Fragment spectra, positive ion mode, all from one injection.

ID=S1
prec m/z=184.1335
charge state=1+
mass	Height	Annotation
69.0341	4	C4H5O+ (loss of C6H13NO)
74.0968	4	C4H12N+ (loss of C6H6O2)
84.0810	5	C5H10N+ (loss of C5H8O2)
96.0806	3	C6H10N+ (loss of C4H8O2)
98.0600	3	C5H8NO+ (loss of C5H10O)
99.8537	3
100.9907	3
102.0918	26	C5H12NO+ (loss of C5H6O)
110.0603	4	C6H8NO+ (loss of C4H10O)
110.0962	12	C7H12N+ (loss of C3H6O2)
124.0757	7	C7H10NO+ (loss of C3H8O)
124.1118	7	C8H14N+ (loss of C2H4O2)
125.0595	3	C7H9O2+ (loss of C3H9N)
128.0812	8
128.1431	7	C8H18N+ (loss of C2O2)
137.9977	3
138.1275	9	C9H16N+ (loss of CH2O2)
139.9823	3
141.9792	3
142.0488	5
142.0857	4	C7H12NO2+ (loss of C3H6)
152.1070	63	C9H14NO+ (loss of CH4O)
155.8240	3
155.9756	3
165.9766	3
166.0863	16
166.1218	5
166.1593	3
184.1328	100	precursor
Interpretation: Composition C10H18NO2+; not identified further. Estimated probability 0.99. RT 64 s.

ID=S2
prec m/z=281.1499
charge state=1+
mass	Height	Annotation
122.0715	1
123.0793	4
235.1082	1
245.1284	51	C14H17N2O2+ (loss of 2 H2O)
245.1579	1
263.1045	3
263.1386	34
281.1497	100	precursor
Interpretation: Composition C14H21N2O4+; not identified further. Estimated probability 0.99. RT 64 s.
Ranked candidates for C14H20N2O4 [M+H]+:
  0.16 NCCCC(NC(Cc1ccccc1)C(=O)O)C(=O)O
  0.09 2,5-bis(propylamino)terephthalic acid, CCCNc1cc(C(=O)O)c(NCCC)cc1C(=O)O
  0.75 none of these

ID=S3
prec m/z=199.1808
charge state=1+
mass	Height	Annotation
70.0660	2
72.0450	5	C3H6NO+ (loss of C8H17N)
74.0970	100	C4H12N+ (loss of C7H11NO)
79.0553	2
81.0705	3
83.0861	7	C6H11+ (loss of C5H12N2O)
100.0761	31	C5H10NO+ (loss of C6H13N)
117.1022	2
199.1802	23	precursor
Interpretation: Likely formula C11H22N2O ([M+H]+, ion C11H23N2O+). Class: Organic carbonic acids and derivatives. Estimated probability 0.96. RT 67 s.
Ranked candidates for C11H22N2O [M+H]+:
  0.20 3-cyclohexyl-1,1-diethylurea, CCN(CC)C(=O)NC1CCCCC1
  0.80 none of these

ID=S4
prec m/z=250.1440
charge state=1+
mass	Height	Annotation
67.9657	2
108.1090	1
150.0914	2	C9H12NO+ (loss of C5H8O2)
151.8143	1
176.1067	3	C11H14NO+ (loss of C3H6O2)
190.0865	2	C11H12NO2+ (loss of C3H8O)
190.1227	4	C12H16NO+ (loss of C2H4O2)
204.1016	3	C12H14NO2+ (loss of C2H6O)
206.1180	2	C12H16NO2+ (loss of C2H4O)
232.0974	4
232.1338	4	C14H18NO2+ (loss of H2O)
250.1443	100	precursor
Interpretation: Composition C14H20NO3+; not identified further. Estimated probability 1.00. RT 68 s.

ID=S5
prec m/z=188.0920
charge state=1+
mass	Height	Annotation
84.0450	19	C4H6NO+ (loss of C4H8O3)
86.0606	28	C4H8NO+ (loss of C4H6O3)
96.0451	22	C5H6NO+ (loss of C3H8O3)
97.0289	8	C5H5O2+ (loss of C3H9NO2)
101.0602	18	C5H9O2+ (loss of C3H5NO2)
111.0444	9	C6H7O2+ (loss of C2H7NO2)
111.0809	7	C7H11O+ (loss of CH3NO3)
114.0555	40	C5H8NO2+ (loss of C3H6O2)
126.0545	5	C6H8NO2+ (loss of C2H6O2)
128.0708	100	C6H10NO2+ (loss of C2H4O2)
129.0550	11	C6H9O3+ (loss of C2H5NO)
146.0812	68	C6H12NO3+ (loss of C2H2O)
149.0447	22
156.0653	26	C7H10NO3+ (loss of CH4O)
167.0556	74
170.0815	7	C8H12NO3+ (loss of H2O)
188.0911	17	precursor
Interpretation: Composition C8H14NO4+; not identified further. Estimated probability 1.00. RT 68 s.

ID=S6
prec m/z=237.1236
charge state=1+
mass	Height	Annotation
55.9351	5
71.9771	5
93.0702	6	C7H9+ (loss of C5H8N2O3)
105.0707	5	C8H9+ (loss of C4H8N2O3)
115.0756	7	C6H11O2+ (loss of C6H6N2O)
115.9643	8
120.0811	17	C8H10N+ (loss of C4H7NO3)
135.0803	5	C9H11O+ (loss of C3H6N2O2)
149.0952	5
175.1223	7
177.0894	9
183.9123	7
191.0829	9	C10H11N2O2+ (loss of C2H6O)
191.1195	6
192.1015	5	C11H14NO2+ (loss of CH3NO)
201.9241	7
213.9223	10
219.0773	9
219.1133	32	C12H15N2O2+ (loss of H2O)
237.1239	100	precursor
Interpretation: Composition C12H17N2O3+; not identified further. Estimated probability 0.92. RT 69 s.

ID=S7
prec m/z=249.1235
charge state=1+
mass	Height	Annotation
62.0855	1
119.0861	2	C9H11+ (loss of C4H6N2O3)
163.0873	2	C9H11N2O+ (loss of C4H6O2)
189.1035	2	C11H13N2O+ (loss of C2H4O2)
203.1183	3	C12H15N2O+ (loss of CH2O2)
205.1342	2	C12H17N2O+ (loss of CO2)
231.1133	6	C13H15N2O2+ (loss of H2O)
231.1497	2
232.1300	1
249.1238	100	precursor
Interpretation: Composition C13H17N2O3+; not identified further. Estimated probability 0.98. RT 73 s.

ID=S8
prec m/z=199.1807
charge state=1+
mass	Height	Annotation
55.0548	4	C4H7+ (loss of C7H16N2O)
67.0552	3
72.0449	8	C3H6NO+ (loss of C8H17N)
74.0970	100	C4H12N+ (loss of C7H11NO)
83.0859	8	C6H11+ (loss of C5H12N2O)
100.0761	28	C5H10NO+ (loss of C6H13N)
111.0439	3
111.0803	2
117.9598	2
139.0749	2
157.9472	2
167.0896	3
194.0430	2
194.9412	2
199.1804	27	precursor
Interpretation: Likely formula C11H22N2O ([M+H]+, ion C11H23N2O+). Class: Organic carbonic acids and derivatives. Estimated probability 0.95. RT 73 s.
Ranked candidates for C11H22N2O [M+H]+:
  0.20 3-cyclohexyl-1,1-diethylurea, CCN(CC)C(=O)NC1CCCCC1
  0.80 none of these

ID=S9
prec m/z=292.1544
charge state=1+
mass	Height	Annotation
74.0971	4	C4H12N+
94.0658	2	C6H8N+ (loss of C10H14O4)
141.0700	4	C11H9+ (loss of C5H13NO4)
176.0698	3
214.1588	2	C15H20N+ (loss of CH2O4)
216.8243	2
265.1567	2
274.1441	8	C16H20NO3+ (loss of H2O)
274.1793	3
275.1424	3
292.1551	100	precursor
Interpretation: Composition C16H22NO4+; not identified further. Estimated probability 0.91. RT 76 s.

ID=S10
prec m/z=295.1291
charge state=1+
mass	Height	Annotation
50.9188	5
53.0313	5
101.0801	5
136.0759	6	C8H10NO+ (loss of C6H9NO4)
164.0712	6	C9H10NO2+ (loss of C5H9NO3)
232.0966	7	C13H14NO3+ (loss of CH5NO2)
233.1277	6
249.1239	11	C13H17N2O3+ (loss of CH2O2)
277.0872	7
277.1191	31	C14H17N2O4+ (loss of H2O)
277.1524	13
295.1296	100	precursor
Interpretation: Likely formula C14H18N2O5 ([M+H]+, ion C14H19N2O5+). Estimated probability 0.95. RT 76 s.

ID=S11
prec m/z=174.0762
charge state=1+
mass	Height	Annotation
56.0277	4
56.0503	8	C3H6N+ (loss of C4H6O4)
58.0294	7	C2H4NO+ (loss of C5H8O3)
70.0655	4	C4H8N+ (loss of C3H4O4)
72.0450	11	C3H6NO+ (loss of C4H6O3)
78.9381	4
82.0286	4
86.0606	16	C4H8NO+ (loss of C3H4O3)
88.0763	8	C4H10NO+ (loss of C3H2O3)
96.0446	16	C5H6NO+ (loss of C2H6O3)
98.0601	4	C5H8NO+ (loss of C2H4O3)
100.0399	45	C4H6NO2+ (loss of C3H6O2)
114.0550	12	C5H8NO2+ (loss of C2H4O2)
117.0552	5	C5H9O3+ (loss of C2H3NO)
118.0652	7
128.0709	42	C6H10NO2+ (loss of CH2O2)
132.0656	100	C5H10NO3+ (loss of C2H2O)
132.0807	31
142.0501	24	C6H8NO3+ (loss of CH4O)
145.0890	7
146.0595	4
156.0655	14	C7H10NO3+ (loss of H2O)
159.1047	6
174.0744	16
Interpretation: Composition C7H12NO4+; not identified further. Estimated probability 1.00. RT 76 s.

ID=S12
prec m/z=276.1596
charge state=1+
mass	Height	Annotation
172.0424	2
179.0541	2
186.1281	2	C13H16N+ (loss of C3H6O3)
202.0863	2	C12H12NO2+ (loss of C4H10O)
203.1370	2
214.1594	2	C15H20N+ (loss of CH2O3)
216.1024	2	C13H14NO2+ (loss of C3H8O)
258.1500	6	C16H20NO2+ (loss of H2O)
276.1597	100	precursor
Interpretation: Composition C16H22NO3+; not identified further. Estimated probability 0.99. RT 79 s.

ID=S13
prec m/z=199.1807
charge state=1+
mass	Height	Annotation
69.0705	14	C5H9+ (loss of C6H14N2O)
70.0658	2
72.0449	6	C3H6NO+ (loss of C8H17N)
72.0814	3
74.0970	100	C4H12N+ (loss of C7H11NO)
81.0707	2
83.0859	8	C6H11+ (loss of C5H12N2O)
86.0969	3
93.0709	3
95.0492	3
100.0761	31	C5H10NO+ (loss of C6H13N)
111.0445	4
114.0916	16	C6H12NO+ (loss of C5H11N)
117.1025	3
120.0573	4
131.1180	10	C6H15N2O+ (loss of C5H8)
139.0395	3
139.0757	3
139.0867	2
153.0551	2
166.0863	2
167.0895	8
199.1803	21	precursor
Interpretation: Likely formula C11H22N2O ([M+H]+, ion C11H23N2O+). Estimated probability 0.91. RT 80 s.
Ranked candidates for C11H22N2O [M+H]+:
  0.20 3-cyclohexyl-1,1-diethylurea, CCN(CC)C(=O)NC1CCCCC1
  0.80 none of these

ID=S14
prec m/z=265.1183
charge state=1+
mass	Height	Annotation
70.0659	3	C4H8N+ (loss of C9H9NO4)
70.9161	3
110.0604	3	C6H8NO+ (loss of C7H9NO3)
147.0795	3
148.0748	4
159.0808	3	C11H11O+ (loss of C2H6N2O3)
173.1070	9	C11H13N2+ (loss of C2H4O4)
174.1154	6	C11H14N2+•
175.1232	4	C11H15N2+ (loss of C2H2O4)
191.1178	10	C11H15N2O+ (loss of C2H2O3)
202.0876	3	C12H12NO2+ (loss of CH5NO2)
203.1188	5	C12H15N2O+ (loss of CH2O3)
219.1135	24	C12H15N2O2+ (loss of CH2O2)
219.1491	3
221.0910	4
221.1286	16	C12H17N2O2+ (loss of CO2)
221.1650	3
222.2017	4
229.0968	11
233.0938	6
233.2851	4
237.1223	8
247.1083	36	C13H15N2O3+ (loss of H2O)
247.1405	23
265.1185	100	precursor
Interpretation: Composition C13H17N2O4+; not identified further. Estimated probability 1.00. RT 82 s.

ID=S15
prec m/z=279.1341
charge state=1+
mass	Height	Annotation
70.0657	3	C4H8N+
84.0811	2	C5H10N+ (loss of C9H9NO4)
91.0549	2	C7H7+ (loss of C7H12N2O4)
116.0710	9	C5H10NO2+ (loss of C9H9NO2)
119.0487	2	C8H7O+ (loss of C6H12N2O3)
136.0760	16	C8H10NO+ (loss of C6H9NO3)
149.0239	4	C8H5O3+ (loss of C6H14N2O)
152.0698	3
161.0959	2	C11H13O+ (loss of C3H6N2O3)
177.1037	3	C10H13N2O+ (loss of C4H6O3)
191.0826	3	C10H11N2O2+ (loss of C4H8O2)
215.1188	4	C13H15N2O+ (loss of CH2O2 + H2O)
217.1342	6	C13H17N2O+ (loss of CH2O3)
219.0774	3	C11H11N2O3+ (loss of C3H8O)
233.0913	2
233.1306	4
235.1082	2	C12H15N2O3+ (loss of C2H4O)
235.1447	4	C13H19N2O2+ (loss of CO2)
243.1136	7	C14H15N2O2+ (loss of 2 H2O)
261.0900	4
261.1239	18	C14H17N2O3+ (loss of H2O)
279.1355	100	precursor
Interpretation: Likely formula C14H18N2O4 ([M+H]+, ion C14H19N2O4+). Estimated probability 0.72. RT 83 s.
Ranked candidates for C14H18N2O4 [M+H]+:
  0.14 tyrosyl-proline, NC(Cc1ccc(O)cc1)C(=O)N1CCCC1C(=O)O
  0.03 NCCCC(NC(=O)C(=O)Cc1ccccc1)C(=O)O (in silico)
  0.83 none of these

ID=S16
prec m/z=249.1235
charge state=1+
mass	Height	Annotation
138.0910	2	C8H12NO+ (loss of C5H5NO2)
161.0962	2	C11H13O+ (loss of C2H4N2O2)
176.1073	1	C11H14NO+ (loss of C2H3NO2)
177.0177	2
177.0671	1
189.1034	2	C11H13N2O+ (loss of C2H4O2)
190.0866	2	C11H12NO2+ (loss of C2H5NO)
203.0834	3
203.1185	14	C12H15N2O+ (loss of CH2O2)
205.1335	4	C12H17N2O+ (loss of CO2)
217.0982	3	C12H13N2O2+ (loss of CH4O)
220.1151	4
231.0777	3
231.1131	34	C13H15N2O2+ (loss of H2O)
231.1496	19
249.1243	100	precursor
Interpretation: Composition C13H17N2O3+; not identified further. Estimated probability 0.92. RT 85 s.

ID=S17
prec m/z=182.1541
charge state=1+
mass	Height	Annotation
55.0551	2
67.0549	16	C5H7+ (loss of C6H13NO)
70.0656	2
79.0546	2	C6H7+ (loss of C5H13NO)
80.9459	1
81.0704	53	C6H9+ (loss of C5H11NO)
84.0814	2
91.0548	9	C7H7+ (loss of C4H13NO)
93.0703	9	C7H9+ (loss of C4H11NO)
95.0498	2
95.0859	2
105.0701	4	C8H9+ (loss of C3H11NO)
107.0858	6	C8H11+ (loss of C3H9NO)
109.1013	2	C8H13+ (loss of C3H7NO)
113.9632	1
116.9664	10
122.0604	2
122.0968	2
123.0799	1
123.1170	42	C9H15+ (loss of C2H5NO)
133.1013	31	C10H13+ (loss of CH7NO)
136.0756	4
138.0561	1
139.9819	14
150.0553	2
150.0913	2
151.1118	18	C10H15O+ (loss of CH5N)
154.0863	3
156.9975	2
159.9448	1
164.0706	3
164.1075	3
164.1264	3
164.1434	3	C11H18N+ (loss of H2O)
176.9796	2
182.1539	100	precursor
Interpretation: Composition C11H20NO+; not identified further. Estimated probability 1.00. RT 86 s.

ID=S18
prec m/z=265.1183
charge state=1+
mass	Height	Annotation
83.0498	3	C5H7O+ (loss of C8H10N2O3)
109.9943	2
140.0700	3
159.0800	3	C11H11O+ (loss of C2H6N2O3)
159.1172	3	C12H15+ (loss of CH2N2O4)
180.0893	2
187.0873	4	C11H11N2O+ (loss of C2H6O3)
201.1033	3	C12H13N2O+ (loss of CH2O2 + H2O)
202.0859	5	C12H12NO2+ (loss of CH5NO2)
203.1191	4	C12H15N2O+ (loss of CH2O3)
205.0976	9	C11H13N2O2+ (loss of C2H4O2)
219.1134	10	C12H15N2O2+ (loss of CH2O2)
219.1486	3
220.0978	4	C12H14NO3+ (loss of CH3NO)
221.1284	48	C12H17N2O2+ (loss of CO2)
229.0983	5	C13H13N2O2+ (loss of 2 H2O)
229.1323	3
233.0930	3	C12H13N2O3+ (loss of CH4O)
247.0680	2
247.0777	3
247.1077	42	C13H15N2O3+ (loss of H2O)
247.1441	26
248.0910	3
265.1190	100	precursor
Interpretation: Composition C13H17N2O4+; not identified further. Estimated probability 0.99. RT 88 s.

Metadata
Source given for the study: environmental samples
Instrument: Q Exactive HF
Preparation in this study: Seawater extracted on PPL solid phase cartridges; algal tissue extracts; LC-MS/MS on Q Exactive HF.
Water position: Mid_water
Material: seawater dissolved organic matter
Setting: kelp forest site 2
Extract: PPL solid phase extraction
Data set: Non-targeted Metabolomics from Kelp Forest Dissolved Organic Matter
